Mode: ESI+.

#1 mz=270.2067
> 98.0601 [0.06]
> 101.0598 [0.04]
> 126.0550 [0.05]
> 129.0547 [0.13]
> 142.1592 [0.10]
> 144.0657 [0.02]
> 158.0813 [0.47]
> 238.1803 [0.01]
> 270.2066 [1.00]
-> Ion formula C15H28NO3+; adduct and structure open. Estimated probability 1.00. Retention 9.4 min.
Peak assignments: 98.0601: C5H8NO+ | 101.0598: C5H9O2+ | 126.0550: C6H8NO2+ | 129.0547: C6H9O3+ | 142.1592: C9H20N+ | 158.0813: C7H12NO3+ | 270.2066: precursor

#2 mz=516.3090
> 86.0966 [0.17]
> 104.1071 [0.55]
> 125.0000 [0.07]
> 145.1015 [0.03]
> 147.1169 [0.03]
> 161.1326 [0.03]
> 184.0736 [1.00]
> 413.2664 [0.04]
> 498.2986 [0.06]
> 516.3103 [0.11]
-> Fragments are those of a lysophosphatidylcholine. Mass fits LPC 18:4, C26H46NO7P, as [M+H]+. Double-bond position and branching are not determined. Retention 9.4 min.
Peak assignments: 86.0966: C5H12N+ | 104.1071: C5H14NO+ | 125.0000: C2H6O4P+ | 184.0736: C5H15NO4P+ | 498.2986: C26H45NO6P+ loss of H2O | 516.3103: precursor

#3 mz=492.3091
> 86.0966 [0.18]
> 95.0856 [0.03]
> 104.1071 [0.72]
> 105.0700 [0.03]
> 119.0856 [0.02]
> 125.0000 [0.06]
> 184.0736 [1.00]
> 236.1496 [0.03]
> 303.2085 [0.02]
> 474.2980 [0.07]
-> [M+H]+ of LPC 16:2, C24H46NO7P (rule-based lipid annotation). Retention 9.4 min.
Peak assignments: 86.0966: C5H12N+ | 104.1071: C5H14NO+ | 125.0000: C2H6O4P+ | 184.0736: C5H15NO4P+ | 474.2980: C24H45NO6P+ loss of H2O

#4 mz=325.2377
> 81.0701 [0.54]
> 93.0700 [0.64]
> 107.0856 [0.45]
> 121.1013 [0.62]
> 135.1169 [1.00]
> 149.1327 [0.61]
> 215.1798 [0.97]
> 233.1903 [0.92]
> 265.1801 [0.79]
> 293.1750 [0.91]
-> Ion formula C19H33O4+; adduct and structure open. Estimated probability 1.00. Retention 9.4 min.
Peak assignments: 81.0701: C6H9+ | 93.0700: C7H9+ | 107.0856: C8H11+ | 121.1013: C9H13+ | 135.1169: C10H15+ | 149.1327: C11H17+ | 215.1798: C16H23+ | 233.1903: C16H25O+ loss of C3H8O3 | 265.1801: C16H25O3+ loss of C3H8O

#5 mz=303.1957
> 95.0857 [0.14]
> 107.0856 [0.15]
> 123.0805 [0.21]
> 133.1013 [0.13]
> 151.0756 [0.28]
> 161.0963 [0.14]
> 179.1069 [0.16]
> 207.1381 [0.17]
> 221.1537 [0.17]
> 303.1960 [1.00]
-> Ion formula C19H27O3+; adduct and structure open. Estimated probability 1.00. Retention 9.5 min.
Peak assignments: 95.0857: C7H11+ | 107.0856: C8H11+ | 123.0805: C8H11O+ | 133.1013: C10H13+ | 151.0756: C9H11O2+ | 161.0963: C11H13O+ | 179.1069: C11H15O2+ | 207.1381: C13H19O2+ loss of C6H8O | 221.1537: C14H21O2+ loss of C5H6O | 303.1960: precursor

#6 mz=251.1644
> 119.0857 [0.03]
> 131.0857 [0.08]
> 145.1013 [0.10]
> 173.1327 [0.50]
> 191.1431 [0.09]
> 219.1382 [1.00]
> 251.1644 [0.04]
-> Ion C15H23O3+, likely [M+H]+ of C15H22O3; structure open. Estimated probability 0.96. Retention 9.5 min.
Peak assignments: 131.0857: C10H11+ | 145.1013: C11H13+ | 173.1327: C13H17+ loss of C2H6O3 | 191.1431: C13H19O+ loss of C2H4O2 | 219.1382: C14H19O2+ loss of CH4O | 251.1644: precursor
Ranked candidates for C15H22O3 [M+H]+: C=C1C2CCC(C)(C)C1CCC(=O)C2C(=O)OC: 0.06 | 3-(2-adamantyl)-2-(methoxymethyl)prop-2-enoic acid, COCC(=CC1C2CC3CC(C2)CC1C3)C(=O)O: 0.04 | something else: 0.90

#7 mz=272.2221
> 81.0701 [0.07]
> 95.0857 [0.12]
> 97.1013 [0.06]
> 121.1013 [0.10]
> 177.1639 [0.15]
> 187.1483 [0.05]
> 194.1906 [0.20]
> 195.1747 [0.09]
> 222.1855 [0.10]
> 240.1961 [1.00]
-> Ion formula C15H30NO3+; adduct and structure open. Estimated probability 1.00. Retention 9.5 min.
Peak assignments: 81.0701: C6H9+ | 95.0857: C7H11+ | 97.1013: C7H13+ | 121.1013: C9H13+ | 177.1639: C13H21+ loss of C2H9NO3 | 187.1483: C14H19+ loss of CH11NO3 | 194.1906: C13H24N+ loss of C2H6O3 | 195.1747: C13H23O+ loss of C2H7NO2 | 222.1855: C14H24NO+ loss of CH6O2 | 240.1961: C14H26NO2+ loss of CH4O

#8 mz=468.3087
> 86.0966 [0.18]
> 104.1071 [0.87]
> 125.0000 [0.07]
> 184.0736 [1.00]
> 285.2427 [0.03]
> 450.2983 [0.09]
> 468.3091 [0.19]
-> Level 3: LPC 14:0 | C22H46NO7P | [M+H]+. The spectrum gives chain length, not branching or attachment site. Retention 9.5 min.
Peak assignments: 86.0966: C5H12N+ | 104.1071: C5H14NO+ | 125.0000: C2H6O4P+ | 184.0736: C5H15NO4P+ | 450.2983: C22H45NO6P+ loss of H2O | 468.3091: precursor

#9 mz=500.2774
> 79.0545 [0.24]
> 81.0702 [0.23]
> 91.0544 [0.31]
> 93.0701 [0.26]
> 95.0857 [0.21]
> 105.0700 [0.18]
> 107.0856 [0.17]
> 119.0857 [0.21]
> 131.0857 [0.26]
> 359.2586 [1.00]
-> LPE 20:5, C25H42NO7P, [M+H]+; lysophosphatidylethanolamine by its class-specific fragments. The chain is known only by its carbons and double bonds. Retention 9.5 min.
Peak assignments: 79.0545: C6H7+ | 81.0702: C6H9+ | 91.0544: C7H7+ | 93.0701: C7H9+ | 95.0857: C7H11+ | 105.0700: C8H9+ | 107.0856: C8H11+ | 119.0857: C9H11+ | 131.0857: C10H11+ | 359.2586: C23H35O3+

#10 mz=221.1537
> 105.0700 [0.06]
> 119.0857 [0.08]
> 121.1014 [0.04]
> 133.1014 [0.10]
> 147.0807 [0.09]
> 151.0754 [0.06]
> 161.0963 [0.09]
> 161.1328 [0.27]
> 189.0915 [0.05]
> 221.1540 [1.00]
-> Ion formula C14H21O2+; adduct and structure open. Estimated probability 1.00. Retention 9.5 min.
Peak assignments: 105.0700: C8H9+ | 119.0857: C9H11+ | 121.1014: C9H13+ | 133.1014: C10H13+ loss of C4H8O2 | 147.0807: C10H11O+ loss of C4H10O | 151.0754: C9H11O2+ loss of C5H10 | 161.0963: C11H13O+ loss of C3H8O | 161.1328: C12H17+ loss of C2H4O2 | 221.1540: precursor

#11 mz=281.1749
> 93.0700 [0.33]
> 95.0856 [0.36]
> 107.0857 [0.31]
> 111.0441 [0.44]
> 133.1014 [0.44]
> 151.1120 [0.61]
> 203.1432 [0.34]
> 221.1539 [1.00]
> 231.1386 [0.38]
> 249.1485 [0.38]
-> Ion formula C16H25O4+; adduct and structure open. Estimated probability 1.00. Retention 9.5 min.
Peak assignments: 93.0700: C7H9+ | 95.0856: C7H11+ | 107.0857: C8H11+ | 111.0441: C6H7O2+ | 133.1014: C10H13+ | 151.1120: C10H15O+ | 203.1432: C14H19O+ loss of C2H6O3 | 221.1539: C14H21O2+ loss of C2H4O2 | 231.1386: C15H19O2+ loss of CH6O2 | 249.1485: C15H21O3+ loss of CH4O

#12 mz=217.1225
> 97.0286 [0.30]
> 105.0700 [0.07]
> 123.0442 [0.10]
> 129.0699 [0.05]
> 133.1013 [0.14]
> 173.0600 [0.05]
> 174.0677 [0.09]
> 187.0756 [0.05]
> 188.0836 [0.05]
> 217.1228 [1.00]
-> Ion formula C14H17O2+; adduct and structure open. Estimated probability 1.00. Retention 9.6 min.
Peak assignments: 97.0286: C5H5O2+ | 105.0700: C8H9+ | 123.0442: C7H7O2+ loss of C7H10 | 129.0699: C10H9+ loss of C4H8O2 | 133.1013: C10H13+ loss of C4H4O2 | 173.0600: C11H9O2+ loss of C3H8 | 174.0677: C11H10O2+• | 187.0756: C12H11O2+ loss of C2H6 | 188.0836: C12H12O2+• | 217.1228: precursor

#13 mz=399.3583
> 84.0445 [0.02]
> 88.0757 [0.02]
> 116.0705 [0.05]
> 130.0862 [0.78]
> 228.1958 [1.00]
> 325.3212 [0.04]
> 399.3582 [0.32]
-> Ion C23H47N2O3+, likely [M+H]+ of C23H46N2O3; structure open. Class: Carboxylic acids and derivatives. Estimated probability 0.96. Retention 9.6 min.
Peak assignments: 116.0705: C5H10NO2+ | 130.0862: C6H12NO2+ | 228.1958: C13H26NO2+ | 399.3582: precursor

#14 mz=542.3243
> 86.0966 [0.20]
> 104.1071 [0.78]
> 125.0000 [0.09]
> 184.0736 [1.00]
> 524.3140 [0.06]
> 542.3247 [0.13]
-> LPC 20:5, C28H48NO7P, [M+H]+; lysophosphatidylcholine by its class-specific fragments. Retention 9.6 min.
Peak assignments: 86.0966: C5H12N+ | 104.1071: C5H14NO+ | 125.0000: C2H6O4P+ | 184.0736: C5H15NO4P+ | 524.3140: C28H47NO6P+ loss of H2O | 542.3247: precursor

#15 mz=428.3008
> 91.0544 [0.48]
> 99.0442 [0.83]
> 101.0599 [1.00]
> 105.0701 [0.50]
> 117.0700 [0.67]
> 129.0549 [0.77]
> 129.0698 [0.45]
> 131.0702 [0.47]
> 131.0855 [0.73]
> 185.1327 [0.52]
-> Ion formula C23H42NO6+; adduct and structure open. Estimated probability 0.99. Retention 9.6 min.
Peak assignments: 91.0544: C7H7+ | 99.0442: C5H7O2+ | 101.0599: C5H9O2+ | 105.0701: C8H9+ | 117.0700: C9H9+ | 129.0549: C6H9O3+ | 129.0698: C10H9+ | 131.0702: C6H11O3+ | 131.0855: C10H11+ | 185.1327: C14H17+

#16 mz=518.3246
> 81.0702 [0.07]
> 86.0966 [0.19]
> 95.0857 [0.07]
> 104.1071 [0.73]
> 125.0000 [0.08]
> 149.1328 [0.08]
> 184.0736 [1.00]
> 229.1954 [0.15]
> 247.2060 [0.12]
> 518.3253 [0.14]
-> LPC 18:3, C26H48NO7P, [M+H]+; lysophosphatidylcholine by its class-specific fragments. Retention 9.7 min.
Peak assignments: 81.0702: C6H9+ | 86.0966: C5H12N+ | 95.0857: C7H11+ | 104.1071: C5H14NO+ | 125.0000: C2H6O4P+ | 149.1328: C11H17+ | 184.0736: C5H15NO4P+ | 229.1954: C17H25+ | 247.2060: C17H27O+ | 518.3253: precursor

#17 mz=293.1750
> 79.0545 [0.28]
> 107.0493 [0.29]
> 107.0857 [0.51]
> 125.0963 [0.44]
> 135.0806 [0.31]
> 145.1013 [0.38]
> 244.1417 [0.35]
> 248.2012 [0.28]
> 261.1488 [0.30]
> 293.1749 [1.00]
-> Ion formula C17H25O4+; adduct and structure open. Estimated probability 1.00. Retention 9.7 min.
Peak assignments: 79.0545: C6H7+ | 107.0493: C7H7O+ | 107.0857: C8H11+ | 125.0963: C8H13O+ | 135.0806: C9H11O+ | 145.1013: C11H13+ | 261.1488: C16H21O3+ loss of CH4O | 293.1749: precursor

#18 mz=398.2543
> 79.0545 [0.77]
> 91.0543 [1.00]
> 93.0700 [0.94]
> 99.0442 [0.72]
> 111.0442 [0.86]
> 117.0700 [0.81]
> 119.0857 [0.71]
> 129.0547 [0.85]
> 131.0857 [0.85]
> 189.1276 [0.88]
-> Ion C21H36NO6+, likely [M+NH4]+ of C21H32O6; structure open. Estimated probability 0.86. Retention 9.7 min.
Peak assignments: 79.0545: C6H7+ | 91.0543: C7H7+ | 93.0700: C7H9+ | 99.0442: C5H7O2+ | 111.0442: C6H7O2+ | 117.0700: C9H9+ | 119.0857: C9H11+ | 129.0547: C6H9O3+ | 131.0857: C10H11+ | 189.1276: C13H17O+

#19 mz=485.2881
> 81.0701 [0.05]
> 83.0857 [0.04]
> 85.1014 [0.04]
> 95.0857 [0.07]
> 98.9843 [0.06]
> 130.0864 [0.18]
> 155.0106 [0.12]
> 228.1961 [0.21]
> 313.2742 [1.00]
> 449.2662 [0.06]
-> [M+H]+ of LPG 16:0, C22H45O9P. Estimated probability 0.93. Retention 9.8 min.
Peak assignments: 81.0701: C6H9+ | 85.1014: C6H13+ | 95.0857: C7H11+ | 98.9843: H4O4P+ | 155.0106: C3H8O5P+ | 313.2742: C19H37O3+ | 449.2662: C22H42O7P+ loss of 2 H2O

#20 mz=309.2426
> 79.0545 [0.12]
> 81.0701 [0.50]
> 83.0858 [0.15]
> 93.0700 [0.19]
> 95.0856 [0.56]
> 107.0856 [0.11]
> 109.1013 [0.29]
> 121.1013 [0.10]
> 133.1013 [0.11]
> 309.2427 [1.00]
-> Ion formula C19H33O3+; adduct and structure open. Estimated probability 1.00. Retention 9.8 min.
Peak assignments: 79.0545: C6H7+ | 81.0701: C6H9+ | 83.0858: C6H11+ | 93.0700: C7H9+ | 95.0856: C7H11+ | 107.0856: C8H11+ | 109.1013: C8H13+ | 121.1013: C9H13+ | 133.1013: C10H13+ | 309.2427: precursor

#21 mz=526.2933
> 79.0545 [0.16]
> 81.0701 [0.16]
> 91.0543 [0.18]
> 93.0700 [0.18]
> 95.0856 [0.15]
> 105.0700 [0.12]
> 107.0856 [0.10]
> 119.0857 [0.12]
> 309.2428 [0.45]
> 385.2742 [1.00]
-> lysophosphatidylethanolamine; LPE 22:6; C27H44NO7P; [M+H]+. Retention 9.8 min.
Peak assignments: 79.0545: C6H7+ | 81.0701: C6H9+ | 91.0543: C7H7+ | 93.0700: C7H9+ | 95.0856: C7H11+ | 105.0700: C8H9+ | 107.0856: C8H11+ | 119.0857: C9H11+ | 309.2428: C19H33O3+ | 385.2742: C25H37O3+

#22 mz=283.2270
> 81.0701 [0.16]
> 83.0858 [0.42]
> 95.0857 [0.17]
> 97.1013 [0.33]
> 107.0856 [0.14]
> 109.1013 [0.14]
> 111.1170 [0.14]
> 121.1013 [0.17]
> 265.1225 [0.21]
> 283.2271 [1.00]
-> Ion formula C17H31O3+; adduct and structure open. Estimated probability 1.00. Retention 9.8 min.
Peak assignments: 81.0701: C6H9+ | 83.0858: C6H11+ | 95.0857: C7H11+ | 97.1013: C7H13+ | 107.0856: C8H11+ | 109.1013: C8H13+ | 111.1170: C8H15+ | 121.1013: C9H13+ | 283.2271: precursor

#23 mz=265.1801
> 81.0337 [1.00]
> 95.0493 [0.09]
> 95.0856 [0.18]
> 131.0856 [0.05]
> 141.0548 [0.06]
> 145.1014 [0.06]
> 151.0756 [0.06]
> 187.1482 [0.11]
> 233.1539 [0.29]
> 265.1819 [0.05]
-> Ion formula C16H25O3+; adduct and structure open. Estimated probability 0.99. Retention 9.8 min.
Peak assignments: 81.0337: C5H5O+ | 95.0493: C6H7O+ | 95.0856: C7H11+ | 131.0856: C10H11+ | 141.0548: C7H9O3+ | 145.1014: C11H13+ | 151.0756: C9H11O2+ | 187.1482: C14H19+ loss of C2H6O3 | 233.1539: C15H21O2+ loss of CH4O | 265.1819: precursor

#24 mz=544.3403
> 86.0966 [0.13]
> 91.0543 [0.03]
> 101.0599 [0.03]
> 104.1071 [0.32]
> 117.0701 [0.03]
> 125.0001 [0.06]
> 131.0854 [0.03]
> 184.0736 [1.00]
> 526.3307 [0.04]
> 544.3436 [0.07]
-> Level 3: LPC 20:4 | C28H50NO7P | [M+H]+. Retention 9.8 min.
Peak assignments: 86.0966: C5H12N+ | 104.1071: C5H14NO+ | 125.0001: C2H6O4P+ | 184.0736: C5H15NO4P+ | 544.3436: precursor

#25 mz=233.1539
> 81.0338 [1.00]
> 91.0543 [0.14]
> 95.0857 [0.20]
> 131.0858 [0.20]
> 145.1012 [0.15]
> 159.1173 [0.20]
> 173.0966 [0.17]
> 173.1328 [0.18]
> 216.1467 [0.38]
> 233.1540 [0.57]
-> Ion formula C15H21O2+; adduct and structure open. Estimated probability 1.00. Retention 9.8 min.
Peak assignments: 81.0338: C5H5O+ | 91.0543: C7H7+ | 95.0857: C7H11+ | 131.0858: C10H11+ | 145.1012: C11H13+ loss of C4H8O2 | 159.1173: C12H15+ loss of C3H6O2 | 173.0966: C12H13O+ loss of C3H8O | 173.1328: C13H17+ loss of C2H4O2 | 233.1540: precursor

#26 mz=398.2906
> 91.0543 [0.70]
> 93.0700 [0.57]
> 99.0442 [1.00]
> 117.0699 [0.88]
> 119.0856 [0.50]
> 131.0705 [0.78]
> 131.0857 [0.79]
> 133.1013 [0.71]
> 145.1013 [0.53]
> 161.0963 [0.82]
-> Ion C22H40NO5+, likely [M+NH4]+ of C22H36O5; structure open. Class: Fatty Acyls. Estimated probability 0.97. Retention 9.9 min.
Peak assignments: 91.0543: C7H7+ | 93.0700: C7H9+ | 99.0442: C5H7O2+ | 117.0699: C9H9+ | 119.0856: C9H11+ | 131.0705: C6H11O3+ | 131.0857: C10H11+ | 133.1013: C10H13+ | 145.1013: C11H13+ | 161.0963: C11H13O+

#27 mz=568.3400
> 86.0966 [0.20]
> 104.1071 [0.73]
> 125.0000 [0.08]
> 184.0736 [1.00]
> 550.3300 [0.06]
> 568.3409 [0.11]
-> Level 3: LPC 22:6 | C30H50NO7P | [M+H]+. Retention 9.9 min.
Peak assignments: 86.0966: C5H12N+ | 104.1071: C5H14NO+ | 125.0000: C2H6O4P+ | 184.0736: C5H15NO4P+ | 550.3300: C30H49NO6P+ loss of H2O | 568.3409: precursor

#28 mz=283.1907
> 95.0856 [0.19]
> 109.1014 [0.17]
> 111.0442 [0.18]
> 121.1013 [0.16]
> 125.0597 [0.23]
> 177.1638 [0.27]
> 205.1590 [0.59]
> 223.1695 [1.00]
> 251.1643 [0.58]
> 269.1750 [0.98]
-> Ion C16H27O4+, likely [M+H]+ of C16H26O4; structure open. Estimated probability 0.97. Retention 9.9 min.
Peak assignments: 95.0856: C7H11+ | 109.1014: C8H13+ | 111.0442: C6H7O2+ | 121.1013: C9H13+ | 125.0597: C7H9O2+ | 177.1638: C13H21+ | 205.1590: C14H21O+ loss of C2H6O3 | 223.1695: C14H23O2+ loss of C2H4O2 | 251.1643: C15H23O3+ loss of CH4O | 269.1750: C15H25O4+ loss of CH2

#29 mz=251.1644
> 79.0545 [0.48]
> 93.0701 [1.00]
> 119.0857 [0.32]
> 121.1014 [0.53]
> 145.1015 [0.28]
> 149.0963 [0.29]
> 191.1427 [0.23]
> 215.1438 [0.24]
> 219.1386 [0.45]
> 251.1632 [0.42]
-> Ion formula C15H23O3+; adduct and structure open. Estimated probability 1.00. Possibly an in-source product of scan 28. Retention 9.9 min.
Peak assignments: 79.0545: C6H7+ | 93.0701: C7H9+ | 119.0857: C9H11+ | 121.1014: C9H13+ | 145.1015: C11H13+ | 149.0963: C10H13O+ | 191.1427: C13H19O+ loss of C2H4O2 | 215.1438: C15H19O+ loss of 2 H2O | 219.1386: C14H19O2+ loss of CH4O | 251.1632: precursor

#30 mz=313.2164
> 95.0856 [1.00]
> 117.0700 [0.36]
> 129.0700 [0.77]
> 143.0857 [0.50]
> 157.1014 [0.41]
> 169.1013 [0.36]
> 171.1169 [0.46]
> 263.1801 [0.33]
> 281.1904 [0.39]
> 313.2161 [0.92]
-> Ion formula C21H29O2+; adduct and structure open. Estimated probability 1.00. Retention 9.9 min.
Peak assignments: 95.0856: C7H11+ | 117.0700: C9H9+ | 129.0700: C10H9+ | 143.0857: C11H11+ | 157.1014: C12H13+ | 169.1013: C13H13+ | 171.1169: C13H15+ | 263.1801: C20H23+ loss of CH6O2 | 281.1904: C20H25O+ loss of CH4O | 313.2161: precursor

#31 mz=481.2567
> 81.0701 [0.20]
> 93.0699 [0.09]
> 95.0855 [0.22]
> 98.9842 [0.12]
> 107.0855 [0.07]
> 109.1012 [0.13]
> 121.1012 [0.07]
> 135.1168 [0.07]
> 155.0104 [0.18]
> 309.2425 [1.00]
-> [M+H]+ of LPG 16:2, C22H41O9P. Estimated probability 0.91. Retention 9.9 min.
Peak assignments: 81.0701: C6H9+ | 93.0699: C7H9+ | 95.0855: C7H11+ | 98.9842: H4O4P+ | 107.0855: C8H11+ | 109.1012: C8H13+ | 121.1012: C9H13+ | 135.1168: C10H15+ | 155.0104: C3H8O5P+ | 309.2425: C19H33O3+

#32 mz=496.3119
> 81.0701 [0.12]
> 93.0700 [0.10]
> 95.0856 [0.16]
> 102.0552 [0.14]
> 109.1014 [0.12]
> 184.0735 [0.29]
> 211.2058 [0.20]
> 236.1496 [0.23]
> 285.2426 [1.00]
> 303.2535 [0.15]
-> Ion formula C23H46NO10+; adduct and structure open. Estimated probability 1.00. Retention 9.9 min.
Peak assignments: 81.0701: C6H9+ | 93.0700: C7H9+ | 95.0856: C7H11+ | 109.1014: C8H13+ | 184.0735: C9H12O4+• | 211.2058: C14H27O+ | 236.1496: C10H22NO5+ | 285.2426: C17H33O3+ | 303.2535: C17H35O4+

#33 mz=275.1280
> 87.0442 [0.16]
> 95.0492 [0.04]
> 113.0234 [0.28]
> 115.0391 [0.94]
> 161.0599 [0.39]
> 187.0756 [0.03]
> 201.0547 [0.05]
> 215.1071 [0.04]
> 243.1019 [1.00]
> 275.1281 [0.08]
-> Ion formula C16H19O4+; adduct and structure open. Estimated probability 0.99. Retention 9.9 min.
Peak assignments: 87.0442: C4H7O2+ | 113.0234: C5H5O3+ | 115.0391: C5H7O3+ | 161.0599: C10H9O2+ | 201.0547: C12H9O3+ loss of C4H10O | 243.1019: C15H15O3+ loss of CH4O | 275.1281: precursor

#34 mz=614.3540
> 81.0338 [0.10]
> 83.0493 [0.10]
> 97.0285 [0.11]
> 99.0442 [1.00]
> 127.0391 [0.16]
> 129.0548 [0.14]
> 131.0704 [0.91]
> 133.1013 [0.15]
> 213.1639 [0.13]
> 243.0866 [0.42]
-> Ion C31H52NO11+, likely [M+NH4]+ of C31H48O11; structure open. Estimated probability 0.95. Retention 9.9 min.
Peak assignments: 81.0338: C5H5O+ | 83.0493: C5H7O+ | 97.0285: C5H5O2+ | 99.0442: C5H7O2+ | 127.0391: C6H7O3+ | 129.0548: C6H9O3+ | 131.0704: C6H11O3+ | 133.1013: C10H13+ | 213.1639: C16H21+ | 243.0866: C11H15O6+

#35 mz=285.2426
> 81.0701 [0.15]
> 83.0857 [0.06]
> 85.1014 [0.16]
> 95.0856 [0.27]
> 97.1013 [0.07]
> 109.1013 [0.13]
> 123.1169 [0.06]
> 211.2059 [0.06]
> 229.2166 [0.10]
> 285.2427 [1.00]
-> Ion formula C17H33O3+; adduct and structure open. May be an in-source fragment. Estimated probability 1.00. Retention 10.0 min.
Peak assignments: 81.0701: C6H9+ | 83.0857: C6H11+ | 85.1014: C6H13+ | 95.0856: C7H11+ | 97.1013: C7H13+ | 109.1013: C8H13+ | 123.1169: C9H15+ | 211.2059: C14H27O+ loss of C3H6O2 | 229.2166: C14H29O2+ loss of C3H4O | 285.2427: precursor

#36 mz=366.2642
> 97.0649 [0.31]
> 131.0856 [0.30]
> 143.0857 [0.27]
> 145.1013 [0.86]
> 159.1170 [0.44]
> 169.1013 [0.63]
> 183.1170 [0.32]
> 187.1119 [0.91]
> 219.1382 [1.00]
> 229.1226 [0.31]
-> Ion C21H36NO4+, likely [M+NH4]+ of C21H32O4; structure open. Estimated probability 0.97. Retention 10.0 min.
Peak assignments: 97.0649: C6H9O+ | 131.0856: C10H11+ | 143.0857: C11H11+ | 145.1013: C11H13+ | 159.1170: C12H15+ | 169.1013: C13H13+ | 183.1170: C14H15+ | 187.1119: C13H15O+ | 219.1382: C14H19O2+

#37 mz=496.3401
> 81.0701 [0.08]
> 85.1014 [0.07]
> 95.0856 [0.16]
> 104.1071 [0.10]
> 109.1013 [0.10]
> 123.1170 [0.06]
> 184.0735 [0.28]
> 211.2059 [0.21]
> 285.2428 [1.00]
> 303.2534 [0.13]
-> Ion formula C24H51NO7P+; adduct and structure open. Class: Glycerophospholipids. Estimated probability 0.99. Retention 10.0 min.
Peak assignments: 81.0701: C6H9+ | 85.1014: C6H13+ | 95.0856: C7H11+ | 104.1071: C5H14NO+ | 109.1013: C8H13+ | 123.1170: C9H15+ | 184.0735: C5H15NO4P+ | 211.2059: C14H27O+ | 285.2428: C17H33O3+ | 303.2534: C17H35O4+

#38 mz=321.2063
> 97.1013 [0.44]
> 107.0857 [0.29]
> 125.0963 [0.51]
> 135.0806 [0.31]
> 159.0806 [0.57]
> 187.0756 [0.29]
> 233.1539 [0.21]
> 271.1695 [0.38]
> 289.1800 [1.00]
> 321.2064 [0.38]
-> Ion C19H29O4+, likely [M+H]+ of C19H28O4; structure open. Estimated probability 0.94. Retention 10.0 min.
Peak assignments: 97.1013: C7H13+ | 107.0857: C8H11+ | 125.0963: C8H13O+ | 135.0806: C9H11O+ | 159.0806: C11H11O+ | 233.1539: C15H21O2+ loss of C4H8O2 | 271.1695: C18H23O2+ loss of CH6O2 | 289.1800: C18H25O3+ loss of CH4O | 321.2064: precursor

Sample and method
Source given for the study: Ocean Environmental Samples
Mass spectrometer: Q Exactive
Sample: method: Q Exactive
Study: 220420 EcoHABMBARI0421 EnvMetabOrbi
Repository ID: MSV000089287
